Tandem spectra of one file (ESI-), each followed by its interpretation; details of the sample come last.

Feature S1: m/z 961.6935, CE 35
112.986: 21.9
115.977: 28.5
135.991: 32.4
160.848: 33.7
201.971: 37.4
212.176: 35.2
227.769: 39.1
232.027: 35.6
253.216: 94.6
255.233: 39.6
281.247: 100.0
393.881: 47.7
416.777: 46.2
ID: No confident match or formula. Retention time: 7.2 min.

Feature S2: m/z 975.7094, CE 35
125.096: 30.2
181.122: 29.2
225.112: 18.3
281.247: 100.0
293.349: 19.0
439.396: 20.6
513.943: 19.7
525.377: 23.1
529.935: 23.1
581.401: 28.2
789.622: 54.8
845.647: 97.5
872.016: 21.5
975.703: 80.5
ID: Not annotated. Retention time: 7.2 min.

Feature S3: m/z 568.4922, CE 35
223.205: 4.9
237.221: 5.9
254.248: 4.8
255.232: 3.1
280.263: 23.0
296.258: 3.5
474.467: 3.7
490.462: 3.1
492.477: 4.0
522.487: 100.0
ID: Ion formula C34H66NO5-; adduct and structure open. Class: Sphingolipids. Retention time: 7.2 min.
Peaks:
  223.205 C15H27O-
  237.221 C16H29O-
  254.248 C16H32NO-
  280.263 C18H34NO-
  522.487 C33H64NO3- (CH2O2 lost)

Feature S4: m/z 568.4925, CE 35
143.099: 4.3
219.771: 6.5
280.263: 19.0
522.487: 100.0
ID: Ion formula C34H66NO5-; adduct and structure open. Retention time: 7.3 min.
Peaks:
  280.263 C18H34NO-
  522.487 C33H64NO3- (CH2O2 lost)

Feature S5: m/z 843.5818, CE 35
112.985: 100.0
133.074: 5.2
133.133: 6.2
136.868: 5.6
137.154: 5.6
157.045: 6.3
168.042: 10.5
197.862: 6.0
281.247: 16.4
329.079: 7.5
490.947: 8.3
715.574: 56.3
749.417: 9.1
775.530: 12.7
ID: Ion formula C43H85N2NaO10P-; adduct and structure open. This ion alone may not settle the call. Retention time: 7.4 min.
Peaks:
  112.985 C2H2NaO4-
  133.074 C6H10N2Na-
  133.133 C6H17N2O-
  157.045 C2H9N2O6-
  281.247 C18H33O2-
  715.574 C40H80N2O6P- (C3H5NaO4 lost)

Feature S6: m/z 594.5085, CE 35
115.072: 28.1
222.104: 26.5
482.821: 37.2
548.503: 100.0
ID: Ion formula C36H68NO5-; adduct and structure open. Retention time: 7.4 min.
Peaks:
  548.503 C35H66NO3- (CH2O2 lost)

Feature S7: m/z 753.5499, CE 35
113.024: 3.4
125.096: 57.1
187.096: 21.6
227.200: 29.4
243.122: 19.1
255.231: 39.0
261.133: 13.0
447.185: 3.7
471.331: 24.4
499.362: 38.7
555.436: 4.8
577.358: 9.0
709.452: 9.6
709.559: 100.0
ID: Ion formula C43H77O10-; adduct and structure open. Class: Glycerolipids. Retention time: 7.5 min.
Peaks:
  125.096 C8H13O-
  187.096 C9H15O4-
  227.200 C14H27O2-
  243.122 C12H19O5-
  255.231 C16H31O2-
  261.133 C12H21O6-
  471.331 C26H47O7-
  499.362 C28H51O7-
  709.559 C42H77O8- (CO2 lost)

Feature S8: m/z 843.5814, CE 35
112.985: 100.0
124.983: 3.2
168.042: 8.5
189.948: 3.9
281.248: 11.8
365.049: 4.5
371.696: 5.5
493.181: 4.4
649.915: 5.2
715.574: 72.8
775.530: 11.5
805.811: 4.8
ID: Ion formula C43H85N2NaO10P-; adduct and structure open. This ion alone may not settle the call. Retention time: 7.5 min.
Peaks:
  112.985 C2H2NaO4-
  281.248 C18H33O2-
  715.574 C40H80N2O6P- (C3H5NaO4 lost)

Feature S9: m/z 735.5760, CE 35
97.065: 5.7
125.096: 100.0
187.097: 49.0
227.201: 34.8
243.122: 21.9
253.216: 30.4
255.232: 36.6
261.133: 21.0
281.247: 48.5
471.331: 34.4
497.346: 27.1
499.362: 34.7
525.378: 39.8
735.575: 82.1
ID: Ion formula C44H79O8-; adduct and structure open. Class: Glycerolipids. Retention time: 7.6 min.
Peaks:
  97.065 C6H9O-
  125.096 C8H13O-
  187.097 C9H15O4-
  227.201 C14H27O2-
  243.122 C12H19O5-
  253.216 C16H29O2-
  255.232 C16H31O2-
  261.133 C12H21O6-
  281.247 C18H33O2-
  471.331 C26H47O7-
  497.346 C28H49O7-
  499.362 C28H51O7-
  525.378 C30H53O7-
  735.575 C44H79O8- (precursor)

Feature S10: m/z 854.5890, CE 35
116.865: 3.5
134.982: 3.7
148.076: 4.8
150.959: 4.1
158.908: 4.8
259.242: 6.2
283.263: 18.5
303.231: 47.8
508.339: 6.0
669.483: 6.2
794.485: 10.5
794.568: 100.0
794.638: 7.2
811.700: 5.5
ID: [M+HCOO]- of PC 18:0_20:4, C46H84NO8P (rule-based lipid annotation). Chain lengths come from the fragments; sn-positions and double-bond positions are open. Retention time: 7.6 min.
Peaks:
  148.076 C9H10NO-
  259.242 C19H31-
  283.263 C18H35O2-
  303.231 C20H31O2-
  508.339 C25H51NO7P-
  669.483 C38H70O7P- (C9H15NO3 lost)
  794.568 C45H81NO8P- (C2H4O2 lost)

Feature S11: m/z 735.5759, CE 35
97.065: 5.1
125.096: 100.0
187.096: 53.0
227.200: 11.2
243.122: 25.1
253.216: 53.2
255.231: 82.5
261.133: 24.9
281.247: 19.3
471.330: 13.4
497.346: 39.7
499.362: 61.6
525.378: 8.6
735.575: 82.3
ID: Ion formula C44H79O8-; adduct and structure open. Retention time: 7.6 min.
Peaks:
  97.065 C6H9O-
  125.096 C8H13O-
  187.096 C9H15O4-
  227.200 C14H27O2-
  243.122 C12H19O5-
  253.216 C16H29O2-
  255.231 C16H31O2-
  261.133 C12H21O6-
  281.247 C18H33O2-
  471.330 C26H47O7-
  497.346 C28H49O7-
  499.362 C28H51O7-
  525.378 C30H53O7-
  735.575 C44H79O8- (precursor)

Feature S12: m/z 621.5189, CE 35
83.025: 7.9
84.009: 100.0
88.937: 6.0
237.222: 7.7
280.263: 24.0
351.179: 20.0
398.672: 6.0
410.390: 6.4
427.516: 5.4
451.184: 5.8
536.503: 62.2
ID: C37H69N2O5- fits the precursor and fragments; [M+CH3COO]- of C35H66N2O3. Structure not assigned. Retention time: 7.7 min.
Peaks:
  83.025 C3H3N2O-
  84.009 C3H2NO2-
  237.222 C16H29O-
  280.263 C18H34NO-
  536.503 C34H66NO3- (C3H3NO2 lost)

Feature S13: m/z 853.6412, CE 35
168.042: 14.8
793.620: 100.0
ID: Ion formula C48H90N2O8P-; adduct and structure open. Retention time: 7.7 min.
Peaks:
  168.042 C4H11NO4P-
  793.620 C46H86N2O6P- (C2H4O2 lost)

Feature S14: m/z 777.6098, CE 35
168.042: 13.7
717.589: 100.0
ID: Lipid SM 36:0;O2 (C41H85N2O6P, [M+HCOO]-); chains and positions are not fixed. Retention time: 7.7 min.
Peaks:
  168.042 C4H11NO4P-
  717.589 C40H82N2O6P- (C2H4O2 lost)

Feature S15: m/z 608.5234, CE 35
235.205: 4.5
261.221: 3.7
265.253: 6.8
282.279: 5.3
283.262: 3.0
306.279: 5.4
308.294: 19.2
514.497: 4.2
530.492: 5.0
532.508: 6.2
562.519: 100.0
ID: Ion formula C37H70NO5-; adduct and structure open. Class: Fatty Acyls. Retention time: 7.8 min.
Peaks:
  235.205 C16H27O-
  265.253 C18H33O-
  282.279 C18H36NO-
  306.279 C20H36NO-
  308.294 C20H38NO-
  514.497 C35H64NO- (C2H6O4 lost)
  530.492 C35H64NO2- (C2H6O3 lost)
  532.508 C35H66NO2- (C2H4O3 lost)
  562.519 C36H68NO3- (CH2O2 lost)

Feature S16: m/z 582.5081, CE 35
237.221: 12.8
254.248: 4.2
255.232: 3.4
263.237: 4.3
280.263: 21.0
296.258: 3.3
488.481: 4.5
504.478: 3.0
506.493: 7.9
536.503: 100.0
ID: Ion formula C35H68NO5-; adduct and structure open. Class: Sphingolipids. Retention time: 7.8 min.
Peaks:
  237.221 C16H29O-
  254.248 C16H32NO-
  263.237 C18H31O-
  280.263 C18H34NO-
  488.481 C33H62NO- (C2H6O4 lost)
  506.493 C33H64NO2- (C2H4O3 lost)
  536.503 C34H66NO3- (CH2O2 lost)

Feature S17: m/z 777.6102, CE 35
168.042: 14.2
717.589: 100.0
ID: Level 3: SM 36:0;O2 | C41H85N2O6P | [M+HCOO]-. Retention time: 7.9 min.
Peaks:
  168.042 C4H11NO4P-
  717.589 C40H82N2O6P- (C2H4O2 lost)

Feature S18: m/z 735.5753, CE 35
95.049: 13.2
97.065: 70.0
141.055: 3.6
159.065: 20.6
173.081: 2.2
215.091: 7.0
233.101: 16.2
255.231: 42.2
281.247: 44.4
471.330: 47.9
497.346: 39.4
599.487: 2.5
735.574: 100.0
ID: Ion formula C44H79O8-; adduct and structure open. Class: Glycerolipids. Retention time: 7.9 min.
Peaks:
  95.049 C6H7O-
  97.065 C6H9O-
  141.055 C7H9O3-
  159.065 C7H11O4-
  215.091 C10H15O5-
  233.101 C10H17O6-
  255.231 C16H31O2-
  281.247 C18H33O2-
  471.330 C26H47O7-
  497.346 C28H49O7-
  735.574 C44H79O8- (precursor)

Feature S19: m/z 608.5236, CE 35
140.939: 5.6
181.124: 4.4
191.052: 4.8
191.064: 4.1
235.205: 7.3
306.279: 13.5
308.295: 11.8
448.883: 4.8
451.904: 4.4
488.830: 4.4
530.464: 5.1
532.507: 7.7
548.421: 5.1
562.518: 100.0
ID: Ion formula C37H70NO5-; adduct and structure open. Retention time: 7.9 min.
Peaks:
  235.205 C16H27O-
  306.279 C20H36NO-
  308.295 C20H38NO-
  532.507 C35H66NO2- (C2H4O3 lost)
  562.518 C36H68NO3- (CH2O2 lost)

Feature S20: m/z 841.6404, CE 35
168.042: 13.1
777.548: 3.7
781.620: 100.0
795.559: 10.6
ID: Precursor ion composition C47H90N2O8P-; no structure assigned. Retention time: 7.9 min.
Peaks:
  168.042 C4H11NO4P-
  781.620 C45H86N2O6P- (C2H4O2 lost)

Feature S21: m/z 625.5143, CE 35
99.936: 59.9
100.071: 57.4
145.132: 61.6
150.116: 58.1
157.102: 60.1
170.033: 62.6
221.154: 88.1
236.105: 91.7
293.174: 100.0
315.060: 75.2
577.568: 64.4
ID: Unknown. Retention time: 7.9 min.

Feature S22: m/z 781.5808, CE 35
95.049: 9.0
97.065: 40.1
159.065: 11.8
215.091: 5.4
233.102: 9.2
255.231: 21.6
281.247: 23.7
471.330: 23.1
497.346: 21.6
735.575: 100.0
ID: Ion formula C45H81O10-; adduct and structure open. Class: Glycerolipids. Retention time: 7.9 min.
Peaks:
  95.049 C6H7O-
  97.065 C6H9O-
  159.065 C7H11O4-
  215.091 C10H15O5-
  233.102 C10H17O6-
  255.231 C16H31O2-
  281.247 C18H33O2-
  471.330 C26H47O7-
  497.346 C28H49O7-
  735.575 C44H79O8- (CH2O2 lost)

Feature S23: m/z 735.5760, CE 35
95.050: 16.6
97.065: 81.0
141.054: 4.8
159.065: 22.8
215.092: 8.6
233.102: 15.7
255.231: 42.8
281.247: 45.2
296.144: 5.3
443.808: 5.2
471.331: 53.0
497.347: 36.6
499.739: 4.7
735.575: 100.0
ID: Ion formula C44H79O8-; adduct and structure open. Class: Glycerolipids. Retention time: 8.0 min.
Peaks:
  95.050 C6H7O-
  97.065 C6H9O-
  141.054 C7H9O3-
  159.065 C7H11O4-
  215.092 C10H15O5-
  233.102 C10H17O6-
  255.231 C16H31O2-
  281.247 C18H33O2-
  471.331 C26H47O7-
  497.347 C28H49O7-
  735.575 C44H79O8- (precursor)

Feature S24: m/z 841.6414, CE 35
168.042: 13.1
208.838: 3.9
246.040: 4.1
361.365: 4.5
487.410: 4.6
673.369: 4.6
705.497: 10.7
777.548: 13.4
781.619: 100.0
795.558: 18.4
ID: Ion formula C47H90N2O8P-; adduct and structure open. Retention time: 8.0 min.
Peaks:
  168.042 C4H11NO4P-
  246.040 C12H8NO5-
  487.410 C27H55N2O5-
  781.619 C45H86N2O6P- (C2H4O2 lost)

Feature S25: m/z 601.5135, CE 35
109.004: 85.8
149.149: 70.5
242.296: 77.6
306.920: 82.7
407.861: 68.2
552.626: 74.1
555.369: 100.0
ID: Not annotated. Retention time: 8.1 min.

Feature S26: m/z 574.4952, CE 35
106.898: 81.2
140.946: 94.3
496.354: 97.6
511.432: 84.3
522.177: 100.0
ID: Unknown. Retention time: 8.1 min.

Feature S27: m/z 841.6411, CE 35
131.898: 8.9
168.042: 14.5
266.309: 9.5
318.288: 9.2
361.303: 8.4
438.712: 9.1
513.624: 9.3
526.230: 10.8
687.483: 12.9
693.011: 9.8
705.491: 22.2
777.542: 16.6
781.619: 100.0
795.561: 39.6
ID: The ion is best explained as C47H90N2O8P-. Retention time: 8.1 min.
Peaks:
  168.042 C4H11NO4P-
  687.483 C37H70NO8P-•
  781.619 C45H86N2O6P- (C2H4O2 lost)

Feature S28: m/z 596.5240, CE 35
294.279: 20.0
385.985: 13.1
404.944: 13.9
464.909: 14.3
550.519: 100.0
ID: Ion formula C36H70NO5-; adduct and structure open. Class: Sphingolipids. Retention time: 8.1 min.
Peaks:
  294.279 C19H36NO-
  550.519 C35H68NO3- (CH2O2 lost)

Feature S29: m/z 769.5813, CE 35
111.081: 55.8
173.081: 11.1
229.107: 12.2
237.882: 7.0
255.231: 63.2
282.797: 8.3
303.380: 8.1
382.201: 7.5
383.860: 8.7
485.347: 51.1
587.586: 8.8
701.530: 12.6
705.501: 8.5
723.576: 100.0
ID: Ion formula C44H81O10-; adduct and structure open. Retention time: 8.1 min.
Peaks:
  111.081 C7H11O-
  173.081 C8H13O4-
  229.107 C11H17O5-
  255.231 C16H31O2-
  485.347 C27H49O7-
  723.576 C43H79O8- (CH2O2 lost)

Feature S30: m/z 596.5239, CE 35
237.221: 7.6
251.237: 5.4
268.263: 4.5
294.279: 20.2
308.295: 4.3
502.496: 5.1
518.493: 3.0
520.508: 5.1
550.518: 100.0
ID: Level 3: C35H69NO3 | [M+HCOO]- | Cer 35:1;O2 or isomer. Sum composition; the individual chains are not resolved. Retention time: 8.2 min.
Peaks:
  237.221 C16H29O-
  251.237 C17H31O-
  268.263 C17H34NO-
  294.279 C19H36NO-
  502.496 C34H64NO- (C2H6O4 lost)
  520.508 C34H66NO2- (C2H4O3 lost)
  550.518 C35H68NO3- (CH2O2 lost)

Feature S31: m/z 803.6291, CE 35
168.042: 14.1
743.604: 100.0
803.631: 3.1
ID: [M+HCOO]- of SM 38:1;O2, C43H87N2O6P (rule-based lipid annotation). Retention time: 8.3 min.
Peaks:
  168.042 C4H11NO4P-
  743.604 C42H84N2O6P- (C2H4O2 lost)
  803.631 C44H88N2O8P- (precursor)

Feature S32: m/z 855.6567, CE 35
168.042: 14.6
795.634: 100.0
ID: Lipid SM 42:3;O2 (C47H91N2O6P, [M+HCOO]-); chains and positions are not fixed. Retention time: 8.3 min.
Peaks:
  168.042 C4H11NO4P-
  795.634 C46H88N2O6P- (C2H4O2 lost)

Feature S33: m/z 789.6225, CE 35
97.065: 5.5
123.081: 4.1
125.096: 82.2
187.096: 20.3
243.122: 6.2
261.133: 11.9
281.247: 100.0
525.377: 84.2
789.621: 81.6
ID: Ion formula probably C48H85O8-. Retention time: 8.3 min.
Peaks:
  97.065 C6H9O-
  123.081 C8H11O-
  125.096 C8H13O-
  187.096 C9H15O4-
  243.122 C12H19O5-
  261.133 C12H21O6-
  281.247 C18H33O2-
  525.377 C30H53O7-
  789.621 C48H85O8- (precursor)

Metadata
Source: Homo sapiens
Instrument: Obitrap ID-X Tribrid
Sample metadata: decomposition stage: Fresh; clinical group: deceased body donor; method: HILIC, negative ESI, metabolomics; time: 2-10 days (fresh, pre-placement); material: tibial bone
Project: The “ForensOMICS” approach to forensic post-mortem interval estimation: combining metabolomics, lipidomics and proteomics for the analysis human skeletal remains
